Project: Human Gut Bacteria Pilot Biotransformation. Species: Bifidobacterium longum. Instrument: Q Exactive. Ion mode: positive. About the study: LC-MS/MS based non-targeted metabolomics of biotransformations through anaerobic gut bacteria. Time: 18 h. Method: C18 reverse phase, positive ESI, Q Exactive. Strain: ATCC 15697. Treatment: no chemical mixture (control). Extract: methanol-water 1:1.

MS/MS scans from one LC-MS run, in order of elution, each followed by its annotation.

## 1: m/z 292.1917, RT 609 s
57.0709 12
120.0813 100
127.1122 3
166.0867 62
[M+H]+ of Phe-C8:0 (C17H25NO3); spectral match. C(=O)(O)C(Cc1ccccc1)NC(=O)CCCCCCC.
Annotated peaks: 57.0709 C4H9+ (piece *CCCC) | 120.0813 C8H10N+ phenylalanine immonium | 127.1122 C8H15O+ (piece *C(=O)CCCCCCC) | 166.0867 C9H12NO2+ (piece *NC(Cc1ccccc1)C(=O)O)

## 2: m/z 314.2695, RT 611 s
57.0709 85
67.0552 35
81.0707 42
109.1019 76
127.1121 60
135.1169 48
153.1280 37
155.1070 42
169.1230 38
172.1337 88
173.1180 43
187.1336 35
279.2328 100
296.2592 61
The ion is C18H36NO3+. Class: Fatty Acyls. Estimated probability 1.00.
Annotated peaks: 57.0709 C4H9+ | 67.0552 C5H7+ | 81.0707 C6H9+ | 109.1019 C8H13+ | 127.1121 C8H15O+ | 135.1169 C10H15+ | 153.1280 C10H17O+ | 155.1070 C9H15O2+ | 169.1230 C10H17O2+ | 172.1337 C9H18NO2+ | 173.1180 C9H17O3+ | 187.1336 C10H19O3+ | 279.2328 C18H31O2+ | 296.2592 C18H34NO2+

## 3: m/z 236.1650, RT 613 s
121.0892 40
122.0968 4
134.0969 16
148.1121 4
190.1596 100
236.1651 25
Ion C14H22NO2+, likely [M+H]+ of C14H21NO2; structure open. Class: Carboxylic acids and derivatives. Estimated probability 1.00.
Annotated peaks: 121.0892 C8H11N+• | 122.0968 C8H12N+ | 134.0969 C9H12N+ | 190.1596 C13H20N+ | 236.1651 C14H22NO2+ (precursor)
Chance of each structure for C14H21NO2 [M+H]+: 2-(2,6-dimethylanilino)-4-methylpentanoic acid, Cc1cccc(C)c1NC(CC(C)C)C(=O)O, p=0.11 | 2-(3,5-dimethylanilino)-4-methylpentanoic acid, Cc1cc(C)cc(NC(CC(C)C)C(=O)O)c1, p=0.06 | not listed, p=0.83

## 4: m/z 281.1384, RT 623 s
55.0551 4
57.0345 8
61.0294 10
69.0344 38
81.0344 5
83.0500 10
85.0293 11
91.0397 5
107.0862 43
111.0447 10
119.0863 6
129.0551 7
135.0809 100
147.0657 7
The ion is C15H21O5+. Estimated probability 1.00.
Annotated peaks: 57.0345 C3H5O+ | 61.0294 C2H5O2+ | 69.0344 C4H5O+ | 81.0344 C5H5O+ | 83.0500 C5H7O+ | 85.0293 C4H5O2+ | 91.0397 C3H7O3+ | 107.0862 C8H11+ | 111.0447 C6H7O2+ | 119.0863 C9H11+ | 129.0551 C6H9O3+ | 135.0809 C9H11O+ | 147.0657 C6H11O4+
Chance of each structure for C15H22O6 [M+H-H2O]+: Cc1ccc(C2OC(CO)C(O)C(C(O)CO)O2)cc1C, p=0.27 | Cc1ccc(C2OCC(O)C(C(O)C(O)CO)O2)cc1C, p=0.09 | Cc1ccc(C2OCC(O)C(C(O)C(O)CO)O2)c(C)c1, p=0.07 | not listed, p=0.57

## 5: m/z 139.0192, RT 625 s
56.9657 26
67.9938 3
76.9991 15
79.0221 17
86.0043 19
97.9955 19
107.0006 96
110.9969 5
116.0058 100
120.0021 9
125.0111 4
No annotation.

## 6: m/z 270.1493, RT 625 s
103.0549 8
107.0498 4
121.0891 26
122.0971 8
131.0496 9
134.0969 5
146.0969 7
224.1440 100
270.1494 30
Ion C17H20NO2+, likely [M+H]+ of C17H19NO2; structure open. Class: Carboxylic acids and derivatives. Estimated probability 1.00.
Annotated peaks: 103.0549 C8H7+ | 121.0891 C8H11N+• | 122.0971 C8H12N+ | 131.0496 C9H7O+ | 134.0969 C9H12N+ | 146.0969 C10H12N+ | 224.1440 C16H18N+ | 270.1494 C17H20NO2+ (precursor)
Chance of each structure for C17H19NO2 [M+H]+: Cc1cc(C)cc(NC(Cc2ccccc2)C(=O)O)c1 (in silico), p=0.12 | 2-(3,4-dimethylanilino)-3-phenylpropanoic acid, Cc1ccc(NC(Cc2ccccc2)C(=O)O)cc1C, p=0.03 | 2-(2,6-dimethylanilino)-3-phenylpropanoic acid, Cc1cccc(C)c1NC(Cc1ccccc1)C(=O)O, p=0.03 | not listed, p=0.82

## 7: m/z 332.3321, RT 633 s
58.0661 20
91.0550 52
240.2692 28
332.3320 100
Benzyl-dimethyl-tetradecylammonium, CCCCCCCCCCCCCC[N+](C)(C)Cc1ccccc1 or a close isomer (C23H42N, [M]+). Class: Benzene and substituted derivatives. Estimated probability 0.97.
Annotated peaks: 58.0661 C3H8N+ | 91.0550 C7H7+ | 240.2692 C16H34N+ | 332.3320 C23H42N+ (precursor)
Chance of each structure for C23H42N [M]+: Benzyl-dimethyl-tetradecylammonium, CCCCCCCCCCCCCC[N+](C)(C)Cc1ccccc1, p=0.97 | not listed, p=0.03

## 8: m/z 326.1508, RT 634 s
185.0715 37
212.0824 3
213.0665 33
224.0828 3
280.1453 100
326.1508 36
Ion C18H20N3O3+, likely [M+H]+ of C18H19N3O3; structure open. Estimated probability 1.00.
Annotated peaks: 185.0715 C11H9N2O+ | 213.0665 C12H9N2O2+ | 280.1453 C17H18N3O+ | 326.1508 C18H20N3O3+ (precursor)
Chance of each structure for C18H19N3O3 [M+H]+: CCC(C)C(NC(=O)c1cc2c(cn1)[nH]c1ccccc12)C(=O)O, p=0.05 | CC(C)CC(NC(=O)c1nccc2c1[nH]c1ccccc12)C(=O)O (in silico), p=0.04 | CC(C)CC(NC(=O)c1cc2c(cn1)[nH]c1ccccc12)C(=O)O, p=0.03 | not listed, p=0.88

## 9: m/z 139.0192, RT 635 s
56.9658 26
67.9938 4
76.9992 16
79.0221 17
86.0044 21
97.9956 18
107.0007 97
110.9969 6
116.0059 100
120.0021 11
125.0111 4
No annotation.

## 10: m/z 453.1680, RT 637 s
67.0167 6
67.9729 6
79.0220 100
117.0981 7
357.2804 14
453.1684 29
No confident match or formula.

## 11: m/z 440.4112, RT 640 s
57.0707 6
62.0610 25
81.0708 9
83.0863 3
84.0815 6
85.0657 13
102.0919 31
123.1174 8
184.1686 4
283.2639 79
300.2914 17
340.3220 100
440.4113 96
Ion C27H54NO3+, likely [M+H]+ of C27H53NO3; structure open. Class: Fatty Acyls. Estimated probability 0.98.
Annotated peaks: 57.0707 C4H9+ | 62.0610 C2H8NO+ | 81.0708 C6H9+ | 84.0815 C5H10N+ | 85.0657 C5H9O+ | 102.0919 C5H12NO+ | 123.1174 C9H15+ | 283.2639 C18H35O2+ | 300.2914 C18H38NO2+ | 340.3220 C21H42NO2+ | 440.4113 C27H54NO3+ (precursor)
Chance of each structure for C27H53NO3 [M+H]+: CCCCCCCCCCCCCCCC(=O)OCCN1C(C)(C)CC(O)CC1(C)C (in silico), p=0.20 | not listed, p=0.80

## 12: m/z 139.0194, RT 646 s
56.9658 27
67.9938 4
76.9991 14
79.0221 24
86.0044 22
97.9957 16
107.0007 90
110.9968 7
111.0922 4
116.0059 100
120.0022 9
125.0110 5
Unknown.

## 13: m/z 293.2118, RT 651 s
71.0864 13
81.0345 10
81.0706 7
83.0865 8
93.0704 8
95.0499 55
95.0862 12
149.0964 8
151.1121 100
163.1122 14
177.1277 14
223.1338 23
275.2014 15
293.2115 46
The ion is C18H29O3+. Estimated probability 1.00.
Annotated peaks: 71.0864 C5H11+ | 81.0345 C5H5O+ | 81.0706 C6H9+ | 83.0865 C6H11+ | 93.0704 C7H9+ | 95.0499 C6H7O+ | 95.0862 C7H11+ | 149.0964 C10H13O+ | 151.1121 C10H15O+ | 163.1122 C11H15O+ | 177.1277 C12H17O+ | 223.1338 C13H19O3+ | 275.2014 C18H27O2+ | 293.2115 C18H29O3+ (precursor)

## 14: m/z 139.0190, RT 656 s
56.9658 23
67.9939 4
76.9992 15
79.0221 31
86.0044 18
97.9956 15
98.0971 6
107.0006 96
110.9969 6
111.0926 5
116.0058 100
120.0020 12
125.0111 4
No annotation.

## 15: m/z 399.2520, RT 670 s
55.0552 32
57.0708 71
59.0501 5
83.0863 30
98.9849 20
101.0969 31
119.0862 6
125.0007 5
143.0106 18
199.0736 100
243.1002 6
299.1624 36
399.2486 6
The ion is C18H40O7P+. Class: Organic phosphoric acids and derivatives. Estimated probability 1.00.
Annotated peaks: 55.0552 C4H7+ | 57.0708 C4H9+ | 59.0501 C3H7O+ | 83.0863 C6H11+ | 98.9849 H4O4P+ | 101.0969 C6H13O+ | 119.0862 C9H11+ | 125.0007 C2H6O4P+ | 143.0106 C2H8O5P+ | 199.0736 C6H16O5P+ | 243.1002 C8H20O6P+ | 299.1624 C12H28O6P+ | 399.2486 C18H40O7P+ (precursor)

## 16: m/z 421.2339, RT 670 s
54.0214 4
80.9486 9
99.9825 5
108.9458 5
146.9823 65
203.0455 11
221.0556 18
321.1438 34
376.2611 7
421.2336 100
Ion C18H39NaO7P+, likely [M+Na]+ of C18H39O7P; structure open. Class: Organic phosphoric acids and derivatives. Estimated probability 0.98.
Annotated peaks: 146.9823 C2H5NaO4P+ | 203.0455 C6H13NaO4P+ | 221.0556 C6H15NaO5P+ | 421.2336 C18H39NaO7P+ (precursor)
Chance of each structure for C18H39O7P [M+Na]+: Tri(butoxyethyl)phosphate, CCCCOCCOP(=O)(OCCOCCCC)OCCOCCCC, p=0.17 | not listed, p=0.83

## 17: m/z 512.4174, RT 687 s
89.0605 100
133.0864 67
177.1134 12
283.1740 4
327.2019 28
Ion C26H58NO8+, likely [M+NH4]+ of C26H54O8; structure open. Class: Organooxygen compounds. Estimated probability 0.96.
Annotated peaks: 89.0605 C4H9O2+ | 133.0864 C6H13O3+ | 177.1134 C8H17O4+ | 327.2019 C14H31O8+
Chance of each structure for C26H54O8 [M+NH4]+: Dodecylheptaglycol, CCCCCCCCCCCCOCCOCCOCCOCCOCCOCCOCCO, p=0.30 | CCCCCCCCCCC(C)OCCOCCOCCOCCOCCOCCOCCO (in silico), p=0.05 | not listed, p=0.65

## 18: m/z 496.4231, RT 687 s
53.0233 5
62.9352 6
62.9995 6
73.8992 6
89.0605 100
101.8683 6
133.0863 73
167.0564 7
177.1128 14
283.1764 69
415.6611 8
Ion C26H58NO7+, likely [M+NH4]+ of C26H54O7; structure open. Class: Organooxygen compounds. Estimated probability 0.90.
Annotated peaks: 167.0564 C5H11O6+ | 283.1764 C12H27O7+
Chance of each structure for C26H54O7 [M+NH4]+: 3,6,9,12,15,18-Hexaoxadotriacontan-1-ol, CCCCCCCCCCCCCCOCCOCCOCCOCCOCCOCCO, p=0.30 | CCCCCCCCCCCCC(C)OCCOCCOCCOCCOCCOCCO (in silico), p=0.07 | not listed, p=0.63

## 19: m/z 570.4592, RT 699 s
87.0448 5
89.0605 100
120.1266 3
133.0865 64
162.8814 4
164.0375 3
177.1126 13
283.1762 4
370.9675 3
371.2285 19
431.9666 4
Ion C29H64NO9+, likely [M+NH4]+ of C29H60O9; structure open. Class: Organooxygen compounds. Estimated probability 0.95.
Annotated peaks: 87.0448 C4H7O2+ | 89.0605 C4H9O2+ | 133.0865 C6H13O3+ | 177.1126 C8H17O4+ | 283.1762 C12H27O7+ | 371.2285 C16H35O9+
Chance of each structure for C29H60O9 [M+NH4]+: CCCCCCCCCCCC(C)OCCOCCOCCOCCOCCOCCOCCOCCO, p=0.26 | CCCCCCCCCCCCCOCCOCCOCCOCCOCCOCCOCCOCCO, p=0.14 | CCCCCCCCCCC(CC)OCCOCCOCCOCCOCCOCCOCCOCCO (in silico), p=0.04 | CCCCCCC(CCCCCC)OCCOCCOCCOCCOCCOCCOCCOCCO (in silico), p=0.03 | not listed, p=0.53

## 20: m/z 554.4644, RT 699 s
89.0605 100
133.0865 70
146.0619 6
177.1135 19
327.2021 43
Ion C29H64NO8+, likely [M+NH4]+ of C29H60O8; structure open. Estimated probability 0.99.
Annotated peaks: 327.2021 C14H31O8+
Chance of each structure for C29H60O8 [M+NH4]+: CCCCCCCCCCCCCCCOCCOCCOCCOCCOCCOCCOCCO, p=0.24 | CCCCCCCCCCCCCC(C)OCCOCCOCCOCCOCCOCCOCCO (in silico), p=0.06 | not listed, p=0.70

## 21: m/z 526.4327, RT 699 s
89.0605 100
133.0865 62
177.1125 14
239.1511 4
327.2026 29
Ion C27H60NO8+, likely [M+NH4]+ of C27H56O8; structure open. Class: Organooxygen compounds. Estimated probability 0.99.
Annotated peaks: 327.2026 C14H31O8+
Chance of each structure for C27H56O8 [M+NH4]+: CCCCCCCCCCCCCOCCOCCOCCOCCOCCOCCOCCO, p=0.19 | CCCCCCCCCCCC(C)OCCOCCOCCOCCOCCOCCOCCO (in silico), p=0.10 | not listed, p=0.71

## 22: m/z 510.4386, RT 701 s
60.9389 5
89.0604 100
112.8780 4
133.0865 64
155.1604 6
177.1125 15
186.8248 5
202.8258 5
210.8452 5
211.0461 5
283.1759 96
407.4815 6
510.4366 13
Ion C27H60NO7+, likely [M+NH4]+ of C27H56O7; structure open. Estimated probability 0.95.
Annotated peaks: 283.1759 C12H27O7+ | 510.4366 C27H60NO7+ (precursor)
Chance of each structure for C27H56O7 [M+NH4]+: CCCCCCCCCCCCCCCOCCOCCOCCOCCOCCOCCO, p=0.36 | CCCCCCCCCCCCCC(C)OCCOCCOCCOCCOCCOCCO (in silico), p=0.07 | not listed, p=0.57

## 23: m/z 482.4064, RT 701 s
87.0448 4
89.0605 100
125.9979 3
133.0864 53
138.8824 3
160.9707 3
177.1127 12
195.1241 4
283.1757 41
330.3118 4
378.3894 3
Ion C25H56NO7+, likely [M+NH4]+ of C25H52O7; structure open. Class: Organooxygen compounds. Estimated probability 0.92.
Annotated peaks: 195.1241 C8H19O5+ | 283.1757 C12H27O7+
Chance of each structure for C25H52O7 [M+NH4]+: CCCCCCCCCCCCCOCCOCCOCCOCCOCCOCCO, p=0.28 | CCCCCCCCCCCC(C)OCCOCCOCCOCCOCCOCCO (in silico), p=0.06 | not listed, p=0.66

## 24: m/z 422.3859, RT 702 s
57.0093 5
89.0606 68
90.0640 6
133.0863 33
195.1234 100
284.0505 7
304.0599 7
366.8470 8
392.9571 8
Ion C23H52NO5+, likely [M+NH4]+ of C23H48O5; structure open. Estimated probability 0.91.
Annotated peaks: 195.1234 C8H19O5+
Chance of each structure for C23H48O5 [M+NH4]+: 2-[2-[2-(2-pentadecoxyethoxy)ethoxy]ethoxy]ethanol, CCCCCCCCCCCCCCCOCCOCCOCCOCCO, p=0.48 | not listed, p=0.52

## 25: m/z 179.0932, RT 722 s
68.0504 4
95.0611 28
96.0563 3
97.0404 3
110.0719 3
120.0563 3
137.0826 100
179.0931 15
The ion is C8H11N4O+. Estimated probability 1.00.
Annotated peaks: 68.0504 C4H6N+ | 95.0611 C5H7N2+ | 137.0826 C6H9N4+ | 179.0931 C8H11N4O+ (precursor)

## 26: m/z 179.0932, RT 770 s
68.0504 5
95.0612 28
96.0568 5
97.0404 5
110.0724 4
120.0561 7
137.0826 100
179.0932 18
The ion is C8H11N4O+. Estimated probability 1.00.
Annotated peaks: 68.0504 C4H6N+ | 95.0612 C5H7N2+ | 96.0568 C4H6N3+ | 97.0404 C4H5N2O+ | 110.0724 C5H8N3+ | 120.0561 C6H6N3+ | 137.0826 C6H9N4+ | 179.0932 C8H11N4O+ (precursor)

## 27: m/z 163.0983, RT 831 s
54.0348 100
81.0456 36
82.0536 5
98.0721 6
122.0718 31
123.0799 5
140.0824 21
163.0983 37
The ion is C8H11N4+. Estimated probability 1.00.
Annotated peaks: 54.0348 C3H4N+ | 81.0456 C4H5N2+ | 98.0721 C4H8N3+ | 122.0718 C6H8N3+ | 163.0983 C8H11N4+ (precursor)

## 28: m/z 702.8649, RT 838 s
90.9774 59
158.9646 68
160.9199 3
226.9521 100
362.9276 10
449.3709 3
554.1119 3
No confident match or formula.

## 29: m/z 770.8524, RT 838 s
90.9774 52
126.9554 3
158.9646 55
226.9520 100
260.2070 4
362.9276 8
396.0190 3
Not annotated.

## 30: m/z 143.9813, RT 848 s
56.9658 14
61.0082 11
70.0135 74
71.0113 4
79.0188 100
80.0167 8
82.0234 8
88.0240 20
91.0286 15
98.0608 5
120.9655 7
Not annotated.
